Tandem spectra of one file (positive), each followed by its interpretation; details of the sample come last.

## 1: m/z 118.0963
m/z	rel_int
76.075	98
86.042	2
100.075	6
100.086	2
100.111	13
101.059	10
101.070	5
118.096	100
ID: Ion C4H12N3O+, likely [M+H]+ of C4H11N3O; structure open. Observed at 0.3 min.
Candidates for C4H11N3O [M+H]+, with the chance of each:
2-(3-hydroxypropyl)guanidine, N=C(N)NCCCO 18%
1-(2-hydroxyethyl)-1-methylguanidine, CN(CCO)C(=N)N 15%
other 67%
Peak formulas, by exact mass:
76.075 = C3H10NO+
101.070 = C4H9N2O+
118.096 = C4H12N3O+ precursor

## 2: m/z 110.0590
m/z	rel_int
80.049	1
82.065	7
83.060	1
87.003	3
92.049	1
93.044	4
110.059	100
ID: Ion formula C6H8NO+; adduct and structure open. Possibly formed in the source. Observed at 0.4 min.
Peak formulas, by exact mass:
80.049 = C5H6N+
82.065 = C5H8N+
92.049 = C6H6N+
110.059 = C6H8NO+ precursor

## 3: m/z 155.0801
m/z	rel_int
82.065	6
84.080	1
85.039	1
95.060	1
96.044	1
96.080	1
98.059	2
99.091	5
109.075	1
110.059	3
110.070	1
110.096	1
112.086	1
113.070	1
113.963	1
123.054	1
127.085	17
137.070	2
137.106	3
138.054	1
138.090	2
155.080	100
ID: Ion formula C7H11N2O2+; adduct and structure open. Observed at 0.4 min.
Peak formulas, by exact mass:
82.065 = C5H8N+
84.080 = C5H10N+
85.039 = C3H5N2O+
95.060 = C5H7N2+
96.044 = C5H6NO+
98.059 = C5H8NO+
99.091 = C5H11N2+
110.059 = C6H8NO+
113.070 = C5H9N2O+
123.054 = C6H7N2O+
127.085 = C6H11N2O+
137.070 = C7H9N2O+
138.054 = C7H8NO2+
155.080 = C7H11N2O2+ precursor

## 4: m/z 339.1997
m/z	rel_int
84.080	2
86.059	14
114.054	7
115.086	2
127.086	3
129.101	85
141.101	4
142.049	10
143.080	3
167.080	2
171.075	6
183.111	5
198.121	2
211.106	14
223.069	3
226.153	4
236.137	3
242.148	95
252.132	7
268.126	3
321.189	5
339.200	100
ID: Ion C16H27N4O4+, likely [M+H]+ of C16H26N4O4; structure open. Observed at 0.6 min.
Peak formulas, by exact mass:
86.059 = C4H8NO+
114.054 = C5H8NO2+
129.101 = C6H13N2O+
141.101 = C7H13N2O+
142.049 = C6H8NO3+
171.075 = C7H11N2O3+
183.111 = C9H15N2O2+
211.106 = C10H15N2O3+
242.148 = C11H20N3O3+
252.132 = C12H18N3O3+
321.189 = C16H25N4O3+
339.200 = C16H27N4O4+ precursor

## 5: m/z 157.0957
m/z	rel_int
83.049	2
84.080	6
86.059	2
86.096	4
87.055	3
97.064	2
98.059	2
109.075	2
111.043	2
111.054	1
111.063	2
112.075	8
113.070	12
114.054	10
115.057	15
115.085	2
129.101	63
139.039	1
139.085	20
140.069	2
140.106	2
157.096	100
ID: Ion formula C7H13N2O2+; adduct and structure open. Observed at 0.6 min.
Peak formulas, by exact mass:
84.080 = C5H10N+
86.096 = C5H12N+
87.055 = C3H7N2O+
112.075 = C6H10NO+
113.070 = C5H9N2O+
114.054 = C5H8NO2+
129.101 = C6H13N2O+
139.085 = C7H11N2O+
157.096 = C7H13N2O2+ precursor

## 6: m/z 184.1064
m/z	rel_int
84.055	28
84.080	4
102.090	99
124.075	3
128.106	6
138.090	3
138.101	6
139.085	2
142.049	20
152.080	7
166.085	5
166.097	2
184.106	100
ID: Ion C8H14N3O2+, likely [M+H]+ of C8H13N3O2; structure open. Observed at 0.6 min.
Peak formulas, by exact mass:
84.055 = C3H6N3+
102.090 = C5H12NO+
128.106 = C7H14NO+
138.101 = C7H12N3+
152.080 = C7H10N3O+
184.106 = C8H14N3O2+ precursor

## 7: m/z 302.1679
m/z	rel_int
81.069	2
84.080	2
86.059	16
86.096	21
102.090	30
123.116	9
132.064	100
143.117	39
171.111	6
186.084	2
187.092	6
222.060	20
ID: Ion C13H24N3O5+, likely [M+H]+ of C13H23N3O5; structure open. Observed at 0.7 min.
Candidates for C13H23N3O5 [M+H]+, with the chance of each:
CC(C)CC(NC(=O)CN)C(=O)N1CC(O)CC1C(=O)O 27%
CCC(C)C(NC(=O)CN)C(=O)N1CC(O)CC1C(=O)O (in silico) 6%
other 67%
Peak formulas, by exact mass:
86.059 = C4H8NO+
86.096 = C5H12N+
102.090 = C5H12NO+
123.116 = C9H15+
132.064 = C5H10NO3+
143.117 = C7H15N2O+
171.111 = C8H15N2O2+

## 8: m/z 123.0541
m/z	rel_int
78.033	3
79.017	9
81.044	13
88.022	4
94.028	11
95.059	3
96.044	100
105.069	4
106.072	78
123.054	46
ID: Ion C6H7N2O+, likely [M+H]+ of C6H6N2O; structure open. Observed at 0.7 min.
Peak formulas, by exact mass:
79.017 = C5H3O+
81.044 = C4H5N2+
94.028 = C5H4NO+
96.044 = C5H6NO+
123.054 = C6H7N2O+ precursor

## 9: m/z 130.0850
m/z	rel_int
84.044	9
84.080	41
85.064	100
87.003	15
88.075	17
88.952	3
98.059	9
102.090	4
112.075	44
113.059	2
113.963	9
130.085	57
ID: Ion C6H12NO2+, likely [M+H]+ of C6H11NO2; structure open. Observed at 0.7 min.
Peak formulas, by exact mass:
84.044 = C4H6NO+
84.080 = C5H10N+
85.064 = C5H9O+
88.075 = C4H10NO+
98.059 = C5H8NO+
112.075 = C6H10NO+
130.085 = C6H12NO2+ precursor

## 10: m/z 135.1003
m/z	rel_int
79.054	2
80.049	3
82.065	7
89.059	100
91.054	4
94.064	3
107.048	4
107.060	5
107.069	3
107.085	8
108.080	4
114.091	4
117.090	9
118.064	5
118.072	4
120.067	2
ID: Ion C6H15O3+, likely [M+H]+ of C6H14O3; structure open. Observed at 0.8 min.
Candidates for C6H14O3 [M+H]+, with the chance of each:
2-(2-Ethoxyethoxy)ethanol, CCOCCOCCO 17%
other 83%
Peak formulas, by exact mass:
89.059 = C4H9O2+
117.090 = C6H13O2+

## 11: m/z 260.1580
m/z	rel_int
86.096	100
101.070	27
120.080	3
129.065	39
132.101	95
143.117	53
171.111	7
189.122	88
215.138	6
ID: Ion C11H22N3O4+, likely [M+H]+ of C11H21N3O4; structure open. Observed at 0.9 min.
Candidates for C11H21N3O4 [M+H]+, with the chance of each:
Ala-Gly-Leu, CC(C)CC(NC(=O)CNC(=O)C(C)N)C(=O)O 45%
Ala-Gly-Ile, CCC(C)C(NC(=O)CNC(=O)C(C)N)C(=O)O 7%
other 48%
Peak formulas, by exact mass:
86.096 = C5H12N+
101.070 = C4H9N2O+
129.065 = C5H9N2O2+
132.101 = C6H14NO2+
143.117 = C7H15N2O+
171.111 = C8H15N2O2+
189.122 = C8H17N2O3+
215.138 = C10H19N2O3+

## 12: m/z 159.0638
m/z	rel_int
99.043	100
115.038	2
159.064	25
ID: Ion formula C7H11O4+; adduct and structure open. Observed at 0.9 min.
Candidates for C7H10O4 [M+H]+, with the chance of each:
methyl 4,5-dioxohexanoate, COC(=O)CCC(=O)C(C)=O 6%
1,4-dioxonane-5,9-dione, O=C1CCCC(=O)OCCO1 4%
other 90%
Peak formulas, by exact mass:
99.043 = C5H7O2+
159.064 = C7H11O4+ precursor

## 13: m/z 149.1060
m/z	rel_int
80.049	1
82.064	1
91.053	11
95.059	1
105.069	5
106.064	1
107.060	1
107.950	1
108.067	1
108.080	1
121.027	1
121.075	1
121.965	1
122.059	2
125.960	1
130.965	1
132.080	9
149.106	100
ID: Ion formula C9H13N2+; adduct and structure open. Observed at 1.0 min.
Candidates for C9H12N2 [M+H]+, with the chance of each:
3-phenylpropanimidamide, N=C(N)CCc1ccccc1 11%
other 89%
Peak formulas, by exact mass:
80.049 = C5H6N+
82.064 = C5H8N+
91.053 = C7H7+
95.059 = C5H7N2+
105.069 = C8H9+
106.064 = C7H8N+
107.060 = C6H7N2+
108.080 = C7H10N+
121.075 = C7H9N2+
132.080 = C9H10N+
149.106 = C9H13N2+ precursor

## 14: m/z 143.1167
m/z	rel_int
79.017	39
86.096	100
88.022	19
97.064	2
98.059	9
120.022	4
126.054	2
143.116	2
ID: Ion formula C7H15N2O+; adduct and structure open. Observed at 1.1 min.
Peak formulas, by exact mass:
86.096 = C5H12N+
98.059 = C5H8NO+
143.116 = C7H15N2O+ precursor

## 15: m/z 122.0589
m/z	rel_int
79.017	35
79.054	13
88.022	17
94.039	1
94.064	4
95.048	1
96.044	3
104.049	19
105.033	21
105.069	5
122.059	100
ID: Ion formula C7H8NO+; adduct and structure open. Observed at 1.2 min.
Peak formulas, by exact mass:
79.017 = C5H3O+
79.054 = C6H7+
94.064 = C6H8N+
96.044 = C5H6NO+
104.049 = C7H6N+
105.033 = C7H5O+
122.059 = C7H8NO+ precursor

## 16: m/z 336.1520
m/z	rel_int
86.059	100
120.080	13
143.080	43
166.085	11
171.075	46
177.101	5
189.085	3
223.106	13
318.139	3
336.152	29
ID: Ion C16H22N3O5+, likely [M+H]+ of C16H21N3O5; structure open. Observed at 1.3 min.
Candidates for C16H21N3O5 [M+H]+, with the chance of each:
O=C(CNC(=O)C1CC(O)CN1)NC(Cc1ccccc1)C(=O)O (in silico) 22%
other 78%
Peak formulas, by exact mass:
86.059 = C4H8NO+
120.080 = C8H10N+
143.080 = C6H11N2O2+
166.085 = C9H12NO2+
171.075 = C7H11N2O3+
177.101 = C10H13N2O+
223.106 = C11H15N2O3+
336.152 = C16H22N3O5+ precursor

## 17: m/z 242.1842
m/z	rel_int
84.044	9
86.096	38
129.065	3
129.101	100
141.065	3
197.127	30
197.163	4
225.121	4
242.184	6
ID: Ion formula C12H24N3O2+; adduct and structure open. Observed at 1.4 min.
Candidates, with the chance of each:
isoleucyl-lysine, CCC(C)C(N)C(=O)NC(CCCCN)C(=O)O as [M+H-H2O]+ 9%
3-(4-aminobutyl)-6-(2-methylpropyl)piperazine-2,5-dione, CC(C)CC1NC(=O)C(CCCCN)NC1=O as [M+H]+ 8%
other 83%
Peak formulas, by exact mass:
84.044 = C4H6NO+
86.096 = C5H12N+
129.101 = C6H13N2O+
197.127 = C10H17N2O2+
242.184 = C12H24N3O2+ precursor

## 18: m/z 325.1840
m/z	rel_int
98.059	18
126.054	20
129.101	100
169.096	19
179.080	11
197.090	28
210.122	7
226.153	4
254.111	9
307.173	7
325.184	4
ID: Ion C15H25N4O4+, likely [M+H]+ of C15H24N4O4; structure open. Likely class: Carboxylic acids and derivatives. Observed at 1.5 min.
Candidates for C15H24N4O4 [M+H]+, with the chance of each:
CC(NC(=O)C1CCCN1C=O)C(=O)NCC(=O)N1CCCC1 (in silico) 16%
other 84%
Peak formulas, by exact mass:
98.059 = C5H8NO+
126.054 = C6H8NO2+
129.101 = C6H13N2O+
169.096 = C8H13N2O2+
179.080 = C9H11N2O2+
197.090 = C9H13N2O3+
210.122 = C10H16N3O2+
226.153 = C11H20N3O2+
254.111 = C11H16N3O4+
307.173 = C15H23N4O3+
325.184 = C15H25N4O4+ precursor

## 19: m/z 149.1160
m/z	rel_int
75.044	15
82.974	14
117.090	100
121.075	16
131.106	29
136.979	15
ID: Ion formula C7H17O3+; adduct and structure open. Observed at 1.6 min.
Peak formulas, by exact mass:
75.044 = C3H7O2+
117.090 = C6H13O2+
131.106 = C7H15O2+

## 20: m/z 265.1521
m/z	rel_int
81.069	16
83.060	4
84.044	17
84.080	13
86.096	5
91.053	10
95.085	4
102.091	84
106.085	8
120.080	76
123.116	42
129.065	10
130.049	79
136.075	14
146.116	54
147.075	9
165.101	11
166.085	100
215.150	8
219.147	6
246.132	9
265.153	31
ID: Ion formula C14H21N2O3+; adduct and structure open. Observed at 1.6 min.
Peak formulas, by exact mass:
81.069 = C6H9+
84.044 = C4H6NO+
84.080 = C5H10N+
86.096 = C5H12N+
91.053 = C7H7+
102.091 = C5H12NO+
106.085 = C4H12NO2+
120.080 = C8H10N+
123.116 = C9H15+
129.065 = C5H9N2O2+
130.049 = C5H8NO3+
136.075 = C8H10NO+
146.116 = C7H16NO2+
147.075 = C5H11N2O3+
165.101 = C9H13N2O+
166.085 = C9H12NO2+
219.147 = C13H19N2O+
265.153 = C14H21N2O3+ precursor

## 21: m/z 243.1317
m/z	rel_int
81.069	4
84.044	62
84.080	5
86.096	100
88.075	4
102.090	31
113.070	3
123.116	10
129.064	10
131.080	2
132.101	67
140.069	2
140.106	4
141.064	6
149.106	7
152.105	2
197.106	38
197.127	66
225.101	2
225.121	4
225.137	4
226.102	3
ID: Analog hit: Pyroglutamylvaline | CC(C)C(NC(=O)C1CCC(=O)N1)C(=O)O | [M+H]+ | delta +14.0157 | +CH2. (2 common, 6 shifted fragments) So [M+H]+ of C11H18N2O4. The link is tentative. Observed at 1.9 min.
Peak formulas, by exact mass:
84.044 = C4H6NO+
84.080 = C5H10N+
86.096 = C5H12N+
129.064 = C5H9N2O2+
132.101 = C6H14NO2+
152.105 = C9H14NO+
197.127 = C10H17N2O2+
225.121 = C11H17N2O3+

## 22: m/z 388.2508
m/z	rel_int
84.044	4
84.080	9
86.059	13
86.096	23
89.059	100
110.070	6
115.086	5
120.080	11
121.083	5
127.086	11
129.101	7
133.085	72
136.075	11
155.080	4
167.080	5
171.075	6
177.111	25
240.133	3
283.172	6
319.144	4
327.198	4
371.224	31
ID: Ion formula C16H38NO9+; adduct and structure open. Observed at 1.9 min.
Peak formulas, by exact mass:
89.059 = C4H9O2+
133.085 = C6H13O3+
177.111 = C8H17O4+
283.172 = C12H27O7+
371.224 = C16H35O9+

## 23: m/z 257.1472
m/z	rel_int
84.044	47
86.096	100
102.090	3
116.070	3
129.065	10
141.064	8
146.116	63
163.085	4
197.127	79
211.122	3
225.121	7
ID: Ion C12H21N2O4+, likely [M+H]+ of C12H20N2O4; structure open. Observed at 2.4 min.
Candidates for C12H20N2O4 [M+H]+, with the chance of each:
Pyroglutamylleucine methyl ester, COC(=O)C(CC(C)C)NC(=O)C1CCC(=O)N1 18%
other 82%
Peak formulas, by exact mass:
84.044 = C4H6NO+
86.096 = C5H12N+
129.065 = C5H9N2O2+
141.064 = C6H9N2O2+
146.116 = C7H16NO2+
197.127 = C10H17N2O2+
225.121 = C11H17N2O3+

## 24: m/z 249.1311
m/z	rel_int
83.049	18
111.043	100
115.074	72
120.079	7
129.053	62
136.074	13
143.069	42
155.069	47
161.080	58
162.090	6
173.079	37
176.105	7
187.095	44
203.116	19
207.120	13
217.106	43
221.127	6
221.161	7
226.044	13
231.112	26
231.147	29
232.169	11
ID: Ion C11H21O6+, likely [M+H]+ of C11H20O6; structure open. Observed at 2.4 min.
Candidates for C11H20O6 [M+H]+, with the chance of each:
6-O-[2-(2-hydroxyethoxy)ethyl] 1-O-methyl hexanedioate, COC(=O)CCCCC(=O)OCCOCCO (in silico) 13%
O=C(O)CCCCCC(=O)OCCOCCO (in silico) 4%
other 83%
Peak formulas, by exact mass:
83.049 = C5H7O+
111.043 = C6H7O2+
115.074 = C6H11O2+
129.053 = C6H9O3+
143.069 = C7H11O3+
155.069 = C8H11O3+
161.080 = C7H13O4+
173.079 = C8H13O4+
187.095 = C9H15O4+

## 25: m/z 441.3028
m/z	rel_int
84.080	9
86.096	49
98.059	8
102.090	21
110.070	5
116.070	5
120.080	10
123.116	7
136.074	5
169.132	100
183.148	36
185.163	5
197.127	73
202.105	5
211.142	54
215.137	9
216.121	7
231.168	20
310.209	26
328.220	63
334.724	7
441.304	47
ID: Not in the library, but it fragments like diprotin A (CCC(C)C(N)C(=O)N1CCCC1C(=O)NC(C(=O)O)C(C)CC) offset by +99.0684 = +C5H9NO. (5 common, 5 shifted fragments) Ion C22H41N4O5+, neutral C22H40N4O5. Treat the relationship as a lead only. Observed at 2.5 min.
Peak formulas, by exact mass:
84.080 = C5H10N+
86.096 = C5H12N+
98.059 = C5H8NO+
116.070 = C5H10NO2+
169.132 = C9H17N2O+
183.148 = C10H19N2O+
185.163 = C10H21N2O+
197.127 = C10H17N2O2+
211.142 = C11H19N2O2+
215.137 = C10H19N2O3+
231.168 = C11H23N2O3+
310.209 = C16H28N3O3+
328.220 = C16H30N3O4+
441.304 = C22H41N4O5+ precursor

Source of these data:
Organism or sample type: Homo sapiens
Instrument: Q Exactive
Study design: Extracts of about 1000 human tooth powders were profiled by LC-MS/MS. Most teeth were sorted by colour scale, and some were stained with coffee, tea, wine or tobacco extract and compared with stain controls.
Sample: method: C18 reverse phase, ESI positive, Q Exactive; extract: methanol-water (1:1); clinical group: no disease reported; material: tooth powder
Title: phase2 1000 teeth
